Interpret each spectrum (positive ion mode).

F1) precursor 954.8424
STRONG: 91.0540 [C7H7+] 95.0852 [C7H11+] 97.1008 [C7H13+] 105.0695 [C8H9+] 109.1008 [C8H13+] 119.0849 [C9H11+] 121.1007 [C9H13+] 133.1007 [C10H13+] 135.1165 [C10H15+] 203.1786 [C15H23+] 265.2515 [C18H33O+] 315.2669 [C22H35O+] 605.5475 [C39H73O4+] 653.5475 [C43H73O4+] 655.5618 [C43H75O4+]
MEDIUM: 93.0696 [C7H9+] 107.0851 [C8H11+] 123.1161 [C9H15+] 131.0847 [C10H11+] 145.1010 [C11H13+] 147.1161 [C11H15+] 149.1316 [C11H17+] 201.1627 [C15H21+] 217.1936 [C16H25+] 297.2564 [C22H33+] 339.2882 [C21H39O3+] 341.3035 [C21H41O3+] 681.5825 [C45H77O4+]
Annotation: [M+NH4]+ of TG 58:5, C61H108O6 (rule-based lipid annotation). Sum composition; the individual chains are not resolved. Eluted at 4273 s.

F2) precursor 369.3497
STRONG: 369.3504 [C27H45+ precursor]
MEDIUM: 95.0853 [C7H11+] 109.1009 [C8H13+] 123.1164 [C9H15+] 135.1163 [C10H15+] 147.1162 [C11H15+] 149.1319 [C11H17+] 161.1318 [C12H17+] 175.1474 [C13H19+] 189.1629 [C14H21+] 203.1786 [C15H23+] 215.1785 [C16H23+] 233.2253 [C17H29+] 243.2098 [C18H27+] 259.2410 [C19H31+] 287.2722 [C21H35+ loss of C6H10]
WEAK: 97.1009 [C7H13+] 111.1165 [C8H15+] 121.1008 [C9H13+] 133.1006 [C10H13+] 163.1474 [C12H19+] 201.1629 [C15H21+] 217.1940 [C16H25+] 219.2098 [C16H27+] 229.1941 [C17H25+] 247.2410 [C18H31+] 257.2253 [C19H29+] 273.2564 [C20H33+ loss of C7H12]
Annotation: Ion formula C27H45+; adduct and structure open. Likely class: Steroids and steroid derivatives. Eluted at 4274 s.

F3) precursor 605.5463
STRONG: 95.0853 [C7H11+] 97.1010 [C7H13+] 109.1009 [C8H13+] 111.1165 [C8H15+] 121.1008 [C9H13+] 123.1165 [C9H15+] 135.1164 [C10H15+] 265.2516 [C18H33O+] 605.5479 [C39H73O4+ precursor]
MEDIUM: 93.0697 [C7H9+] 96.0886 107.0853 [C8H11+] 137.1320 [C10H17+] 149.1319 [C11H17+] 151.1476 [C11H19+] 163.1475 [C12H19+] 165.1632 [C12H21+] 247.2410 [C18H31+] 267.2676 [C18H35O+]
WEAK: 110.1042 125.1321 [C9H17+] 139.1113 [C9H15O+] 153.1268 [C10H17O+]
Annotation: Ion formula C39H73O4+; adduct and structure open. Eluted at 4281 s.

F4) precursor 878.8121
STRONG: 95.0852 [C7H11+] 577.5159 [C37H69O4+] 579.5313 [C37H71O4+] 605.5472 [C39H73O4+]
MEDIUM: 97.1008 [C7H13+] 109.1008 [C8H13+] 111.1163 [C8H15+] 121.1006 [C9H13+] 123.1163 [C9H15+] 135.1162 [C10H15+] 137.1321 [C10H17+] 239.2356 [C16H31O+] 265.2512 [C18H33O+] 267.2666 [C18H35O+]
Annotation: [M+NH4]+ of TG 52:1, C55H104O6 (rule-based lipid annotation). Eluted at 4289 s.

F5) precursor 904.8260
STRONG: 603.5320 [C39H71O4+] 605.5478 [C39H73O4+]
MEDIUM: 95.0853 [C7H11+] 97.1009 [C7H13+] 109.1009 [C8H13+] 111.1165 [C8H15+] 121.1008 [C9H13+] 123.1164 [C9H15+] 135.1163 [C10H15+] 247.2411 [C18H31+] 265.2515 [C18H33O+]
WEAK: 577.5149 [C37H69O4+] 607.5642 [C39H75O4+] 631.5627 [C41H75O4+]
Annotation: triacylglycerol; TG 54:2; C57H106O6; [M+NH4]+. Sum composition; the individual chains are not resolved. Eluted at 4292 s.

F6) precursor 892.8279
STRONG: 95.0853 [C7H11+] 109.1009 [C8H13+] 265.2517 [C18H33O+] 577.5165 [C37H69O4+] 591.5330 [C38H71O4+] 593.5479 [C38H73O4+] 605.5479 [C39H73O4+] 619.5637 [C40H75O4+]
MEDIUM: 97.1010 [C7H13+] 111.1165 [C8H15+] 121.1008 [C9H13+] 123.1164 [C9H15+] 135.1163 [C10H15+] 137.1320 [C10H17+] 151.1478 [C11H19+] 239.2358 [C16H31O+] 247.2409 [C18H31+] 579.5322 [C37H71O4+]
WEAK: 267.2668 [C18H35O+] 565.5166 [C36H69O4+]
Annotation: Lipid: TG 53:1 (C56H106O6, [M+NH4]+). Sum composition; the individual chains are not resolved. Eluted at 4300 s.

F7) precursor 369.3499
STRONG: 95.0853 [C7H11+] 109.1009 [C8H13+] 135.1164 [C10H15+] 147.1163 [C11H15+] 161.1319 [C12H17+] 369.3507 [C27H45+ precursor]
MEDIUM: 97.1010 [C7H13+] 105.0696 [C8H9+] 107.0852 [C8H11+] 119.0852 [C9H11+] 121.1008 [C9H13+] 123.1164 [C9H15+] 133.1008 [C10H13+] 149.1320 [C11H17+] 163.1475 [C12H19+] 175.1475 [C13H19+] 189.1629 [C14H21+] 201.1632 [C15H21+] 203.1785 [C15H23+] 215.1785 [C16H23+] 229.1940 [C17H25+] 233.2253 [C17H29+] 243.2098 [C18H27+] 247.2408 [C18H31+] 257.2252 [C19H29+] 259.2411 [C19H31+] 273.2567 [C20H33+ loss of C7H12] 287.2723 [C21H35+ loss of C6H10]
Annotation: Ion formula C27H45+; adduct and structure open. Eluted at 4336 s.

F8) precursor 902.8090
STRONG: 603.5312 [C39H71O4+]
MEDIUM: 95.0853 [C7H11+] 97.1009 [C7H13+] 109.1009 [C8H13+] 111.1164 [C8H15+] 121.1008 [C9H13+] 135.1163 [C10H15+] 149.1319 [C11H17+] 247.2405 [C18H31+] 265.2515 [C18H33O+] 339.2877 [C21H39O3+] 601.5165 [C39H69O4+] 605.5465 [C39H73O4+]
WEAK: 123.1164 [C9H15+]
Annotation: Lipid: TG 54:3 (C57H104O6, [M+NH4]+). Only the total of carbons and double bonds is known. Eluted at 4410 s.

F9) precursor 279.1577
STRONG: 95.0853 [C7H11+] 107.0852 [C8H11+] 109.1008 [C8H13+] 121.1006 [C9H13+] 123.0800 [C8H11O+] 135.1164 [C10H15+] 137.0956 [C9H13O+] 149.0227 [C8H5O3+] 149.1319 [C11H17+] 201.0455 219.0556
MEDIUM: 93.0696 [C7H9+] 97.0646 [C6H9O+] 109.0645 [C7H9O+] 111.0803 [C7H11O+] 116.9676 119.0853 [C9H11+] 123.1164 [C9H15+] 125.0955 [C8H13O+] 133.1010 [C10H13+] 139.1111 [C9H15O+] 145.1007 [C11H13+] 151.1113 [C10H15O+] 159.1165 [C12H15+] 161.1321 [C12H17+] 163.1118 [C11H15O+] 261.1618 261.2150
Annotation: Ion C16H23O4+, likely [M+H]+ of C16H22O4; structure open. Eluted at 4487 s.
Candidates for C16H22O4 [M+H]+, with the chance of each: Dibutyl phthalate, CCCCOC(=O)c1ccccc1C(=O)OCCCC 0.12; Diisobutyl phthalate, CC(C)COC(=O)c1ccccc1C(=O)OCC(C)C 0.04; not listed 0.84

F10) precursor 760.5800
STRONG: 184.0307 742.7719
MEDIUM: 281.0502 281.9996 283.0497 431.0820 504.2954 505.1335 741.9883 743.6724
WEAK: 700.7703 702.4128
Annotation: Ion formula C42H83NO8P+; adduct and structure open. Likely class: Glycerophospholipids. Eluted at 4718 s.

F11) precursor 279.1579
STRONG: 109.1006 [C8H13+] 121.1007 [C9H13+] 123.0794 [C8H11O+] 123.1160 [C9H15+] 137.0955 [C9H13O+] 149.0225 [C8H5O3+] 221.1140 261.2200
MEDIUM: 95.0851 [C7H11+] 97.0644 [C6H9O+] 107.0853 [C8H11+] 109.0644 [C7H9O+] 111.0804 [C7H11O+] 116.9675 119.0854 [C9H11+] 125.0953 [C8H13O+] 133.1007 [C10H13+] 135.1165 [C10H15+] 139.1109 [C9H15O+] 149.0947 [C10H13O+] 149.1324 [C11H17+] 151.1107 [C10H15O+] 159.0139 163.1114 [C11H15O+] 191.1025 219.1348 261.1392 261.1659
Annotation: Ion formula C16H23O4+; adduct and structure open. Likely class: Benzene and substituted derivatives. Eluted at 5395 s.

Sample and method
Source: Mus musculus
Instrument: LTQ Orbitrap Velos
Time: 4 days
Material: lung
Method: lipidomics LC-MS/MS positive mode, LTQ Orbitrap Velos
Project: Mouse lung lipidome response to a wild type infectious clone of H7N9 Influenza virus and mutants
